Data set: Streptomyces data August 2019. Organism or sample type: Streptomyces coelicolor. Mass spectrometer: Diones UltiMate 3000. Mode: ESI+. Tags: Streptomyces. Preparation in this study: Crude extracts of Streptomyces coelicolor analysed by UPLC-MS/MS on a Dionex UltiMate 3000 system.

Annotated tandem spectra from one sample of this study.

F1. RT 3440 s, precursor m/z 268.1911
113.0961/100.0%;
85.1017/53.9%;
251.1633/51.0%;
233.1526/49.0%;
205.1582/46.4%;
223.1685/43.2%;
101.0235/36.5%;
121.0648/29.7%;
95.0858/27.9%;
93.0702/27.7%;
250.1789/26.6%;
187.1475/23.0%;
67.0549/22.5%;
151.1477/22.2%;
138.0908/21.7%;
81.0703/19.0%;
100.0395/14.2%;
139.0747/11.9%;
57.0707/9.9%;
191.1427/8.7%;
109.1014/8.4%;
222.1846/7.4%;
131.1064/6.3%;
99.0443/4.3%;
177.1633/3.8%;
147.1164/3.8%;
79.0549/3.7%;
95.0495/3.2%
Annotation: Main product ions: 251.1633 C15H23O3+, 233.1526 C15H21O2+, 113.0961 C7H13O+, 85.1017 C6H13+. Composition C15H26NO3+; not identified further. Estimated probability 1.00.

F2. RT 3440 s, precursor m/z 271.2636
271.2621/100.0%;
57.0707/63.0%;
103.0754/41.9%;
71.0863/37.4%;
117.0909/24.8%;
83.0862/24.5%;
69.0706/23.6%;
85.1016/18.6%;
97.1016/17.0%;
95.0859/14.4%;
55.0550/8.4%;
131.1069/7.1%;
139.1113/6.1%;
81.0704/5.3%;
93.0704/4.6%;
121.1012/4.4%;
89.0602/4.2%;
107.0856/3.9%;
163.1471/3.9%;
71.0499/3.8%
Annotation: C17H35O2+; most likely C17H34O2 as [M+H]+. No structure assigned. Class: Fatty Acyls. Estimated probability 0.97.
Candidates for C17H34O2 [M+H]+, with the chance of each: Methyl hexadecanoate, CCCCCCCCCCCCCCCC(=O)OC: 38% | not listed: 62%

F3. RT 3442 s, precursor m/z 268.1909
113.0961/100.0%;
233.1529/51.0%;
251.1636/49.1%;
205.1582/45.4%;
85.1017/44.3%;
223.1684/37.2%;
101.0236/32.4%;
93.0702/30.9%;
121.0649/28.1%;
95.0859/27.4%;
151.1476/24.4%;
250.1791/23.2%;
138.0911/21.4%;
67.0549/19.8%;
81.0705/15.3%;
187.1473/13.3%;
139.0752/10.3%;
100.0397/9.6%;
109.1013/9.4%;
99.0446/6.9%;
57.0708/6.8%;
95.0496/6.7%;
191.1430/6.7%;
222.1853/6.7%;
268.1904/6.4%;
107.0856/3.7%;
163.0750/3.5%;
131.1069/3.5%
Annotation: Main product ions: 233.1529 C15H21O2+, 113.0961 C7H13O+. Composition C15H26NO3+; not identified further. Estimated probability 1.00.

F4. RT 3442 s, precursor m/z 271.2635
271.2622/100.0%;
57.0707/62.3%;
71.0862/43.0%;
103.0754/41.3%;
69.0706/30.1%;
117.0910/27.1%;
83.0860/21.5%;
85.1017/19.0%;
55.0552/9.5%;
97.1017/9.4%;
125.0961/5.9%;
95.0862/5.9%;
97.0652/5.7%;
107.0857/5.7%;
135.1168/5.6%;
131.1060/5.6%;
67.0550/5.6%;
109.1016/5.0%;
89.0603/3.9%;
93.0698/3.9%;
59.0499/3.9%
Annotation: Peaks explained: 103.0754 C5H11O2+, 71.0862 C5H11+, 69.0706 C5H9+, 57.0707 C4H9+. C17H35O2+; most likely C17H34O2 as [M+H]+. No structure assigned. Class: Fatty Acyls. Estimated probability 0.98.
Candidates for C17H34O2 [M+H]+, with the chance of each: Methyl hexadecanoate, CCCCCCCCCCCCCCCC(=O)OC: 38% | not listed: 62%

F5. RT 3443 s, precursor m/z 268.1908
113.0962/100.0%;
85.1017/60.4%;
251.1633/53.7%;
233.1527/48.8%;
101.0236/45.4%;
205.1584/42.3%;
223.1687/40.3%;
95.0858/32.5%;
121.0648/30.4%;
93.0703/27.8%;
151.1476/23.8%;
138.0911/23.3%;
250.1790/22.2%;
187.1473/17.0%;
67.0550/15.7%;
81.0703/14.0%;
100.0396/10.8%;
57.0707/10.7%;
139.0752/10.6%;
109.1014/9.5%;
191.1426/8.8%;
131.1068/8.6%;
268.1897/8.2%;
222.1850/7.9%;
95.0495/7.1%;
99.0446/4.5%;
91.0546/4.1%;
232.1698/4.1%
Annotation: Fragments: 251.1633 C15H23O3+, 233.1527 C15H21O2+, 113.0962 C7H13O+, 85.1017 C6H13+. Composition C15H26NO3+; not identified further. Estimated probability 1.00.
